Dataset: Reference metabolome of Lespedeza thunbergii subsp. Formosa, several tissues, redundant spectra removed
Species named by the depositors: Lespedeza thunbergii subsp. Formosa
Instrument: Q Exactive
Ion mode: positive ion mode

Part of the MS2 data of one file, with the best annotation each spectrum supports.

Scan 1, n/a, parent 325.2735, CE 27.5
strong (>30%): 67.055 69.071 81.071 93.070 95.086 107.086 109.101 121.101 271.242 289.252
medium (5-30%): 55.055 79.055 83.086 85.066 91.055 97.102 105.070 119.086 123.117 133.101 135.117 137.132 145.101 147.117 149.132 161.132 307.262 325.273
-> Level 3: related to FA 18:2;O, with +C2H4 (+28.0313 Da). Ion C20H37O3+, neutral C20H36O3. Reads as C2H4 more (chain two carbons longer, or two methyls). The scaffold is a hypothesis.
Assigned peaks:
- 325.273 C20H37O3+ precursor
- 307.262 C20H35O2+ (loss of H2O)
- 289.252 C20H33O+ (loss of 2 H2O)
- 271.242 C20H31+ (loss of 3 H2O)
- 161.132 C12H17+
- 149.132 C11H17+
- 147.117 C11H15+
- 145.101 C11H13+
- 137.132 C10H17+
- 135.117 C10H15+
- 133.101 C10H13+
- 123.117 C9H15+
- 121.101 C9H13+
- 119.086 C9H11+
- 109.101 C8H13+
- 107.086 C8H11+
- 105.070 C8H9+
- 97.102 C7H13+
- 95.086 C7H11+
- 93.070 C7H9+
- 91.055 C7H7+
- 85.066 C5H9O+
- 83.086 C6H11+
- 81.071 C6H9+
- 79.055 C6H7+
- 69.071 C5H9+
- 67.055 C5H7+
- 55.055 C4H7+

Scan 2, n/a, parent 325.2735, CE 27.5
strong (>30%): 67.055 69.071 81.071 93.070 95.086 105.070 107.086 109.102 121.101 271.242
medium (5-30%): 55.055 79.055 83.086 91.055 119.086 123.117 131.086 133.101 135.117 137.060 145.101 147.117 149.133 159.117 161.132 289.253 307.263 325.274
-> The ion is C20H37O3+. (p = 1.00).
Assigned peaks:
- 325.274 C20H37O3+ precursor
- 307.263 C20H35O2+ (loss of H2O)
- 289.253 C20H33O+ (loss of 2 H2O)
- 271.242 C20H31+ (loss of 3 H2O)
- 161.132 C12H17+
- 159.117 C12H15+
- 149.133 C11H17+
- 147.117 C11H15+
- 145.101 C11H13+
- 137.060 C8H9O2+
- 135.117 C10H15+
- 133.101 C10H13+
- 131.086 C10H11+
- 123.117 C9H15+
- 121.101 C9H13+
- 119.086 C9H11+
- 109.102 C8H13+
- 107.086 C8H11+
- 105.070 C8H9+
- 95.086 C7H11+
- 93.070 C7H9+
- 91.055 C7H7+
- 83.086 C6H11+
- 81.071 C6H9+
- 79.055 C6H7+
- 69.071 C5H9+
- 67.055 C5H7+
- 55.055 C4H7+

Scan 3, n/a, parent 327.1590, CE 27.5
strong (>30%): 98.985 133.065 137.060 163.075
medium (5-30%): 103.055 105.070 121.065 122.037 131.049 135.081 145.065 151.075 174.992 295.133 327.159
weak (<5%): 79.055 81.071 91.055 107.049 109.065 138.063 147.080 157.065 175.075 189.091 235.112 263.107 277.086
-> The ion is C20H23O4+. (p = 1.00).
Chance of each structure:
- 0.30 Secoisolariciresinol, COc1cc(CC(CO)C(CO)Cc2ccc(O)c(OC)c2)ccc1O as [M+H-2H2O]+
- 0.03 COc1ccc2c(c1)CC(C1COc3ccc(OC)cc3C1)CO2 as [M+H]+
- 0.67 something else
Assigned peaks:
- 327.159 C20H23O4+ precursor
- 295.133 C19H19O3+ (loss of CH4O)
- 263.107 C18H15O2+ (loss of C2H8O2)
- 175.075 C11H11O2+
- 163.075 C10H11O2+
- 151.075 C9H11O2+
- 145.065 C10H9O+
- 137.060 C8H9O2+
- 135.081 C9H11O+
- 133.065 C9H9O+
- 131.049 C9H7O+
- 121.065 C8H9O+
- 105.070 C8H9+
- 103.055 C8H7+
- 91.055 C7H7+

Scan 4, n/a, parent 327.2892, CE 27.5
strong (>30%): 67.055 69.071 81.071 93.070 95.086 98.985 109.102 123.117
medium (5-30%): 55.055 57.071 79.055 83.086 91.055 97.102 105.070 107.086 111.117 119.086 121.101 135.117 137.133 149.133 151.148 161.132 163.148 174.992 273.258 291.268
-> The ion is C20H39O3+. (p = 0.99).
Assigned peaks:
- 291.268 C20H35O+ (loss of 2 H2O)
- 273.258 C20H33+ (loss of 3 H2O)
- 163.148 C12H19+
- 161.132 C12H17+
- 151.148 C11H19+
- 149.133 C11H17+
- 137.133 C10H17+
- 135.117 C10H15+
- 123.117 C9H15+
- 121.101 C9H13+
- 119.086 C9H11+
- 111.117 C8H15+
- 109.102 C8H13+
- 107.086 C8H11+
- 105.070 C8H9+
- 97.102 C7H13+
- 95.086 C7H11+
- 93.070 C7H9+
- 91.055 C7H7+
- 83.086 C6H11+
- 81.071 C6H9+
- 79.055 C6H7+
- 69.071 C5H9+
- 67.055 C5H7+
- 57.071 C4H9+
- 55.055 C4H7+

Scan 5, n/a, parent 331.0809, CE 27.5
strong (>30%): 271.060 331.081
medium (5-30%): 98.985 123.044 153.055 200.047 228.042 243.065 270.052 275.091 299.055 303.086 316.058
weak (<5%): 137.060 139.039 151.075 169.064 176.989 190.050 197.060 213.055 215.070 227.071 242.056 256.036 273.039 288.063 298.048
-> The ion is C17H15O7+. (p = 1.00).
Assigned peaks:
- 331.081 C17H15O7+ precursor
- 316.058 C16H12O7+•
- 303.086 C16H15O6+ (loss of CO)
- 299.055 C16H11O6+ (loss of CH4O)
- 288.063 C15H12O6+•
- 275.091 C15H15O5+ (loss of C2O2)
- 273.039 C14H9O6+ (loss of C3H6O)
- 271.060 C15H11O5+ (loss of C2H4O2)
- 270.052 C15H10O5+•
- 256.036 C14H8O5+•
- 243.065 C14H11O4+ (loss of C3H4O3)
- 228.042 C13H8O4+•
- 227.071 C14H11O3+
- 215.070 C13H11O3+
- 213.055 C13H9O3+
- 200.047 C12H8O3+•
- 197.060 C13H9O2+
- 169.064 C12H9O+
- 153.055 C8H9O3+
- 151.075 C9H11O2+
- 139.039 C7H7O3+
- 137.060 C8H9O2+
- 123.044 C7H7O2+

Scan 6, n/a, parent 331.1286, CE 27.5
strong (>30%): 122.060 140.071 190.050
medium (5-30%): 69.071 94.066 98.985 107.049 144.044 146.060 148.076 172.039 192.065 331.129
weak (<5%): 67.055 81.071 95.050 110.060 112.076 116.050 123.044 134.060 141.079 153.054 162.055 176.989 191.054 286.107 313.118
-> Ion formula probably C17H19N2O5+. (p = 0.51).
Assigned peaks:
- 331.129 C17H19N2O5+ precursor
- 313.118 C17H17N2O4+ (loss of H2O)
- 192.065 C10H10NO3+
- 190.050 C10H8NO3+
- 172.039 C10H6NO2+
- 162.055 C9H8NO2+
- 148.076 C9H10NO+
- 146.060 C9H8NO+
- 144.044 C9H6NO+
- 140.071 C7H10NO2+
- 122.060 C7H8NO+
- 110.060 C6H8NO+
- 107.049 C7H7O+
- 94.066 C6H8N+
- 69.071 C5H9+

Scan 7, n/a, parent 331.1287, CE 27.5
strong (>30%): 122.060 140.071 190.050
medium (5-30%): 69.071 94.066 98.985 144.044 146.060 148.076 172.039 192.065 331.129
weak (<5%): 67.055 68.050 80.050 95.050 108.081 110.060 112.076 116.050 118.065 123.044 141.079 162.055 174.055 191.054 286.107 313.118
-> Ion formula probably C17H19N2O5+. (p = 0.51).
Assigned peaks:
- 331.129 C17H19N2O5+ precursor
- 192.065 C10H10NO3+
- 190.050 C10H8NO3+
- 172.039 C10H6NO2+
- 162.055 C9H8NO2+
- 148.076 C9H10NO+
- 146.060 C9H8NO+
- 144.044 C9H6NO+
- 140.071 C7H10NO2+
- 122.060 C7H8NO+
- 110.060 C6H8NO+
- 94.066 C6H8N+
- 69.071 C5H9+

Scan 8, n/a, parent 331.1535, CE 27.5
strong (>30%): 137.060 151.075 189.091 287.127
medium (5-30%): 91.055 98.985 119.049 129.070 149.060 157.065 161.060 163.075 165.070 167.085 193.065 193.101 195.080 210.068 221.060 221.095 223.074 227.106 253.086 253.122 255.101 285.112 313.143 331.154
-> The ion is C19H23O5+. (p = 1.00).
Assigned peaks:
- 331.154 C19H23O5+ precursor
- 313.143 C19H21O4+ (loss of H2O)
- 287.127 C17H19O4+ (loss of C2H4O)
- 285.112 C17H17O4+ (loss of C2H6O)
- 255.101 C16H15O3+ (loss of C3H8O2)
- 253.122 C17H17O2+ (loss of C2H6O3)
- 253.086 C16H13O3+ (loss of C3H10O2)
- 227.106 C15H15O2+
- 195.080 C14H11O+
- 193.101 C15H13+
- 189.091 C12H13O2+
- 167.085 C13H11+
- 165.070 C13H9+
- 163.075 C10H11O2+
- 161.060 C10H9O2+
- 157.065 C11H9O+
- 151.075 C9H11O2+
- 149.060 C9H9O2+
- 137.060 C8H9O2+
- 129.070 C10H9+
- 119.049 C8H7O+
- 91.055 C7H7+

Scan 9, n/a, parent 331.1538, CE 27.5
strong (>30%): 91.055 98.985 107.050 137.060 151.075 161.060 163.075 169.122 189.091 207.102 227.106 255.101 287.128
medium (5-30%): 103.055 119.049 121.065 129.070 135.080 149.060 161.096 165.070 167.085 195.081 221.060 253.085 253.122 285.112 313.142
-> The ion is C19H23O5+. (p = 1.00).
Assigned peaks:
- 287.128 C17H19O4+ (loss of C2H4O)
- 285.112 C17H17O4+ (loss of C2H6O)
- 255.101 C16H15O3+ (loss of C3H8O2)
- 253.122 C17H17O2+ (loss of C2H6O3)
- 253.085 C16H13O3+ (loss of C3H10O2)
- 227.106 C15H15O2+
- 207.102 C12H15O3+
- 195.081 C14H11O+
- 189.091 C12H13O2+
- 169.122 C10H17O2+
- 167.085 C13H11+
- 165.070 C13H9+
- 163.075 C10H11O2+
- 161.096 C11H13O+
- 161.060 C10H9O2+
- 151.075 C9H11O2+
- 149.060 C9H9O2+
- 137.060 C8H9O2+
- 135.080 C9H11O+
- 129.070 C10H9+
- 121.065 C8H9O+
- 119.049 C8H7O+
- 107.050 C7H7O+
- 103.055 C8H7+
- 91.055 C7H7+

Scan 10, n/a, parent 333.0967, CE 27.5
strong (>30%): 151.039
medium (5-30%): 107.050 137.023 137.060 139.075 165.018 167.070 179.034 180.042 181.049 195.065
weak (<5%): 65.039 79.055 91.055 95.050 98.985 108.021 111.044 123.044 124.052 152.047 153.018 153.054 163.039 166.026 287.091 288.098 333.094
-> Likely formula C17H16O7 ([M+H]+, ion C17H17O7+). (p = 1.00).
Assigned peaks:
- 333.094 C17H17O7+ precursor
- 287.091 C16H15O5+ (loss of CH2O2)
- 195.065 C10H11O4+
- 181.049 C9H9O4+
- 179.034 C9H7O4+
- 167.070 C9H11O3+
- 165.018 C8H5O4+
- 151.039 C8H7O3+
- 139.075 C8H11O2+
- 137.060 C8H9O2+
- 137.023 C7H5O3+
- 107.050 C7H7O+

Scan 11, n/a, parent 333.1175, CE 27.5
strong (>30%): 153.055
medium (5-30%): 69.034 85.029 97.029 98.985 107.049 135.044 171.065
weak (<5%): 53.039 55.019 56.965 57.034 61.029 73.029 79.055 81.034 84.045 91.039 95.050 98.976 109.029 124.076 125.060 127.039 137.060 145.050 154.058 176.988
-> Likely formula C14H20O9 ([M+H]+, ion C14H21O9+). (p = 0.94).
Chance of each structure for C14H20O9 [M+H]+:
- 0.18 OCC1OC(OCCc2c(O)cc(O)cc2O)C(O)C(O)C1O
- 0.12 OCC1OC(OCCc2cc(O)c(O)c(O)c2)C(O)C(O)C1O
- 0.03 OCCc1cc(O)c(OC2OC(CO)C(O)C(O)C2O)c(O)c1 (in silico)
- 0.67 something else
Assigned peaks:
- 171.065 C8H11O4+
- 153.055 C8H9O3+
- 137.060 C8H9O2+
- 135.044 C8H7O2+
- 107.049 C7H7O+
- 97.029 C5H5O2+
- 85.029 C4H5O2+
- 79.055 C6H7+
- 69.034 C4H5O+

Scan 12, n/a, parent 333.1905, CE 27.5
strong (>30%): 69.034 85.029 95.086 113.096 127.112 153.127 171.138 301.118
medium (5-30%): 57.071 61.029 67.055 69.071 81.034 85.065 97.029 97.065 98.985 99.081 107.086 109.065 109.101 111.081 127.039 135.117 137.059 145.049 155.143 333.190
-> The ion is C16H29O7+. (p = 1.00).
Assigned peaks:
- 333.190 C16H29O7+ precursor
- 171.138 C10H19O2+
- 155.143 C10H19O+
- 153.127 C10H17O+
- 145.049 C6H9O4+
- 137.059 C8H9O2+
- 135.117 C10H15+
- 127.112 C8H15O+
- 127.039 C6H7O3+
- 113.096 C7H13O+
- 111.081 C7H11O+
- 109.101 C8H13+
- 109.065 C7H9O+
- 107.086 C8H11+
- 99.081 C6H11O+
- 97.065 C6H9O+
- 97.029 C5H5O2+
- 95.086 C7H11+
- 85.065 C5H9O+
- 85.029 C4H5O2+
- 81.034 C5H5O+
- 69.071 C5H9+
- 69.034 C4H5O+
- 67.055 C5H7+
- 61.029 C2H5O2+
- 57.071 C4H9+

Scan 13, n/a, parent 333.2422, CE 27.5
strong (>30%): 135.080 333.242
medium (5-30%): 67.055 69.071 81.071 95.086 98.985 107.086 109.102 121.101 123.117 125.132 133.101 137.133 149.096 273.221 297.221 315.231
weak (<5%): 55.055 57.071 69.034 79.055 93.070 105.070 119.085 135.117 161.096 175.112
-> Likely formula C21H32O3 ([M+H]+, ion C21H33O3+). (p = 0.82).
Chance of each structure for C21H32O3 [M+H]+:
- 0.06 CC(=O)OC1OC=C2CCC(C(C)=C3CCCC3(C)C)C(C)(C)C21
- 0.04 COC(=O)C1CC23CCC4C(C)(C)CCCC4(C)C2C(=O)CC1C3
- 0.04 CC=C1C(C2(C)CCCC(C)(C)C2)=CCC2COC(OC(C)=O)C12
- 0.03 C=C1C(=O)CC2C(C)(CCC3C(C)(C)CCCC32C)C1C(=O)OC
- 0.83 something else
Assigned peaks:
- 333.242 C21H33O3+ precursor
- 315.231 C21H31O2+ (loss of H2O)
- 297.221 C21H29O+ (loss of 2 H2O)
- 273.221 C19H29O+ (loss of C2H4O2)
- 161.096 C11H13O+
- 149.096 C10H13O+
- 137.133 C10H17+
- 135.080 C9H11O+
- 133.101 C10H13+
- 125.132 C9H17+
- 123.117 C9H15+
- 121.101 C9H13+
- 119.085 C9H11+
- 109.102 C8H13+
- 107.086 C8H11+
- 95.086 C7H11+
- 93.070 C7H9+
- 81.071 C6H9+
- 79.055 C6H7+
- 69.071 C5H9+
- 69.034 C4H5O+
- 67.055 C5H7+

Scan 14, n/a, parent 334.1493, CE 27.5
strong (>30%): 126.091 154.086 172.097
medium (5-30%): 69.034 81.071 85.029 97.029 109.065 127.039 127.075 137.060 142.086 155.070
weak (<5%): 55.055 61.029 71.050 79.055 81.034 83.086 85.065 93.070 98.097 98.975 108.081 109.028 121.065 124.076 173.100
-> The ion is C14H24NO8+. (p = 1.00).
Assigned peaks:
- 172.097 C8H14NO3+
- 155.070 C8H11O3+
- 154.086 C8H12NO2+
- 142.086 C7H12NO2+
- 137.060 C8H9O2+
- 127.075 C7H11O2+
- 127.039 C6H7O3+
- 126.091 C7H12NO+
- 121.065 C8H9O+
- 109.065 C7H9O+
- 97.029 C5H5O2+
- 85.029 C4H5O2+
- 83.086 C6H11+
- 81.071 C6H9+
- 81.034 C5H5O+
- 69.034 C4H5O+
- 55.055 C4H7+

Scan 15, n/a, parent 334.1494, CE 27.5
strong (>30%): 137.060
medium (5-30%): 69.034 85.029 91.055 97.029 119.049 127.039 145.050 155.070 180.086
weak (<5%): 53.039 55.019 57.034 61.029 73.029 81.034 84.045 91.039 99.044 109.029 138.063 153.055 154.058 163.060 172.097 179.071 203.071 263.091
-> Likely formula C14H20O8 ([M+NH4]+, ion C14H24NO8+). (p = 0.99).
Chance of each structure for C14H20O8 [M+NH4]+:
- 0.20 2-Hydroxy-4-(2-hydroxyethyl)phenyl-beta-D-glucopyranoside, OCCc1ccc(OC2OC(CO)C(O)C(O)C2O)c(O)c1
- 0.09 Cimidahurinine, OCCc1ccc(O)c(OC2OC(CO)C(O)C(O)C2O)c1
- 0.71 something else
Assigned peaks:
- 180.086 C6H14NO5+
- 155.070 C8H11O3+
- 145.050 C6H9O4+
- 137.060 C8H9O2+
- 127.039 C6H7O3+
- 119.049 C8H7O+
- 97.029 C5H5O2+
- 91.055 C7H7+
- 85.029 C4H5O2+
- 69.034 C4H5O+
- 61.029 C2H5O2+

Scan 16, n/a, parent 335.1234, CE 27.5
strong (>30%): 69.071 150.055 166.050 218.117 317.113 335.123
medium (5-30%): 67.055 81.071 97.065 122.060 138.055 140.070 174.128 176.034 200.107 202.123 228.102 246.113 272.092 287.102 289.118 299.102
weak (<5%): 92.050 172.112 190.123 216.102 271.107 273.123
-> The ion is C16H19N2O6+. (p = 0.95).
Assigned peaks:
- 335.123 C16H19N2O6+ precursor
- 317.113 C16H17N2O5+ (loss of H2O)
- 299.102 C16H15N2O4+ (loss of 2 H2O)
- 289.118 C15H17N2O4+ (loss of CH2O2)
- 287.102 C15H15N2O4+ (loss of CH4O2)
- 273.123 C15H17N2O3+ (loss of CH2O3)
- 272.092 C15H14NO4+ (loss of CH5NO2)
- 271.107 C15H15N2O3+ (loss of CH2O2 + H2O)
- 246.113 C14H16NO3+ (loss of C2H3NO3)
- 228.102 C14H14NO2+
- 218.117 C13H16NO2+
- 216.102 C13H14NO2+
- 202.123 C13H16NO+
- 200.107 C13H14NO+
- 176.034 C9H6NO3+
- 174.128 C12H16N+
- 172.112 C12H14N+
- 166.050 C8H8NO3+
- 150.055 C8H8NO2+
- 140.070 C7H10NO2+
- 138.055 C7H8NO2+
- 122.060 C7H8NO+
- 97.065 C6H9O+
- 81.071 C6H9+
- 69.071 C5H9+
- 67.055 C5H7+

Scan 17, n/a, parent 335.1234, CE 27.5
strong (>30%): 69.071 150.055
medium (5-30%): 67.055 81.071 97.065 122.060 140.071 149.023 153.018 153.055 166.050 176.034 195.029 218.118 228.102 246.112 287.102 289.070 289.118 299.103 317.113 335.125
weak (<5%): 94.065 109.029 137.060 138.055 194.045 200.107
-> The ion is C16H19N2O6+. (p = 0.95).
Assigned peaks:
- 335.125 C16H19N2O6+ precursor
- 317.113 C16H17N2O5+ (loss of H2O)
- 299.103 C16H15N2O4+ (loss of 2 H2O)
- 289.118 C15H17N2O4+ (loss of CH2O2)
- 289.070 C15H13O6+ (loss of CH6N2)
- 287.102 C15H15N2O4+ (loss of CH4O2)
- 246.112 C14H16NO3+ (loss of C2H3NO3)
- 228.102 C14H14NO2+
- 218.118 C13H16NO2+
- 195.029 C9H7O5+
- 194.045 C9H8NO4+
- 176.034 C9H6NO3+
- 166.050 C8H8NO3+
- 153.055 C8H9O3+
- 153.018 C7H5O4+
- 150.055 C8H8NO2+
- 149.023 C8H5O3+
- 140.071 C7H10NO2+
- 138.055 C7H8NO2+
- 137.060 C8H9O2+
- 122.060 C7H8NO+
- 97.065 C6H9O+
- 94.065 C6H8N+
- 81.071 C6H9+
- 69.071 C5H9+
- 67.055 C5H7+

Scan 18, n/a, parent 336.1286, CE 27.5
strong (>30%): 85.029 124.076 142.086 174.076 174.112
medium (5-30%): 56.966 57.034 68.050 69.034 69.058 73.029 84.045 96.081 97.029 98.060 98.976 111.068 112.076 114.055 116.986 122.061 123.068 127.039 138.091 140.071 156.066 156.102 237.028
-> Ion formula probably C13H22NO9+. (p = 0.88).
Assigned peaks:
- 174.112 C8H16NO3+
- 174.076 C7H12NO4+
- 156.102 C8H14NO2+
- 156.066 C7H10NO3+
- 142.086 C7H12NO2+
- 140.071 C7H10NO2+
- 138.091 C8H12NO+
- 127.039 C6H7O3+
- 124.076 C7H10NO+
- 122.061 C7H8NO+
- 114.055 C5H8NO2+
- 112.076 C6H10NO+
- 98.060 C5H8NO+
- 97.029 C5H5O2+
- 96.081 C6H10N+
- 85.029 C4H5O2+
- 84.045 C4H6NO+
- 73.029 C3H5O2+
- 69.034 C4H5O+
- 68.050 C4H6N+
- 57.034 C3H5O+

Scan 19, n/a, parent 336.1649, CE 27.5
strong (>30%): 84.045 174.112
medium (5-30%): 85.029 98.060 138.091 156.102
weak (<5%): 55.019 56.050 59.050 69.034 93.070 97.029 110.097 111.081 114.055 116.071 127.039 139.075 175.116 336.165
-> The ion is C14H26NO8+. (p = 0.99).
Assigned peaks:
- 336.165 C14H26NO8+ precursor
- 174.112 C8H16NO3+
- 156.102 C8H14NO2+
- 138.091 C8H12NO+
- 114.055 C5H8NO2+
- 98.060 C5H8NO+
- 85.029 C4H5O2+
- 84.045 C4H6NO+

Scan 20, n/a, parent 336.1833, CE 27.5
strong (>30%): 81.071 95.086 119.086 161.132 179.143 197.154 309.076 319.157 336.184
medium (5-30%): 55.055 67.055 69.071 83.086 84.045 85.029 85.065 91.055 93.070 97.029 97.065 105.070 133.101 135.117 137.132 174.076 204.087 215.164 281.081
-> Likely formula C15H29NO5S ([M+H]+, ion C15H30NO5S+). (p = 0.95).
Assigned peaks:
- 336.184 C15H30NO5S+ precursor
- 319.157 C15H27O5S+ (loss of NH3)
- 215.164 C12H23O3+
- 204.087 C8H14NO5+
- 197.154 C12H21O2+
- 179.143 C12H19O+
- 174.076 C7H12NO4+
- 161.132 C12H17+
- 137.132 C10H17+
- 135.117 C10H15+
- 133.101 C10H13+
- 119.086 C9H11+
- 105.070 C8H9+
- 97.065 C6H9O+
- 97.029 C5H5O2+
- 95.086 C7H11+
- 93.070 C7H9+
- 91.055 C7H7+
- 85.065 C5H9O+
- 85.029 C4H5O2+
- 84.045 C4H6NO+
- 83.086 C6H11+
- 81.071 C6H9+
- 69.071 C5H9+
- 67.055 C5H7+
- 55.055 C4H7+

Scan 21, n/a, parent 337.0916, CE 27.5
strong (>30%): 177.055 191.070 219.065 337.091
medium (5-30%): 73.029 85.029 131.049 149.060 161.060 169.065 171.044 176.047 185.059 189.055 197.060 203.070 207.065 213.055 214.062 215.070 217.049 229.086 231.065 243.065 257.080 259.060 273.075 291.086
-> The ion is C16H17O8+. (p = 1.00).
Assigned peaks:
- 337.091 C16H17O8+ precursor
- 291.086 C15H15O6+ (loss of CH2O2)
- 259.060 C14H11O5+ (loss of C2H6O3)
- 257.080 C15H13O4+ (loss of CH4O4)
- 243.065 C14H11O4+ (loss of C2H6O4)
- 231.065 C13H11O4+
- 229.086 C14H13O3+
- 219.065 C12H11O4+
- 217.049 C12H9O4+
- 215.070 C13H11O3+
- 214.062 C13H10O3+•
- 213.055 C13H9O3+
- 207.065 C11H11O4+
- 203.070 C12H11O3+
- 197.060 C13H9O2+
- 191.070 C11H11O3+
- 189.055 C11H9O3+
- 185.059 C12H9O2+
- 177.055 C10H9O3+
- 176.047 C10H8O3+•
- 171.044 C11H7O2+
- 169.065 C12H9O+
- 161.060 C10H9O2+
- 149.060 C9H9O2+
- 131.049 C9H7O+
- 85.029 C4H5O2+
- 73.029 C3H5O2+

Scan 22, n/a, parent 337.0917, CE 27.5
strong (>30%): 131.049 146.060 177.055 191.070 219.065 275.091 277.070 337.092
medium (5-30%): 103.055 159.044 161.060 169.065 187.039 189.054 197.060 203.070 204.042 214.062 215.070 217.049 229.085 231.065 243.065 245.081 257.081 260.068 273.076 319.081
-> The ion is C16H17O8+. (p = 0.99).
Assigned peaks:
- 337.092 C16H17O8+ precursor
- 319.081 C16H15O7+ (loss of H2O)
- 277.070 C14H13O6+ (loss of C2H4O2)
- 275.091 C15H15O5+ (loss of CH2O3)
- 273.076 C15H13O5+ (loss of CH2O2 + H2O)
- 260.068 C14H12O5+•
- 257.081 C15H13O4+ (loss of CH4O4)
- 245.081 C14H13O4+ (loss of C2H4O4)
- 243.065 C14H11O4+ (loss of C2H6O4)
- 231.065 C13H11O4+
- 229.085 C14H13O3+
- 219.065 C12H11O4+
- 217.049 C12H9O4+
- 215.070 C13H11O3+
- 214.062 C13H10O3+•
- 204.042 C11H8O4+•
- 203.070 C12H11O3+
- 197.060 C13H9O2+
- 191.070 C11H11O3+
- 189.054 C11H9O3+
- 187.039 C11H7O3+
- 177.055 C10H9O3+
- 169.065 C12H9O+
- 161.060 C10H9O2+
- 159.044 C10H7O2+
- 131.049 C9H7O+
- 103.055 C8H7+
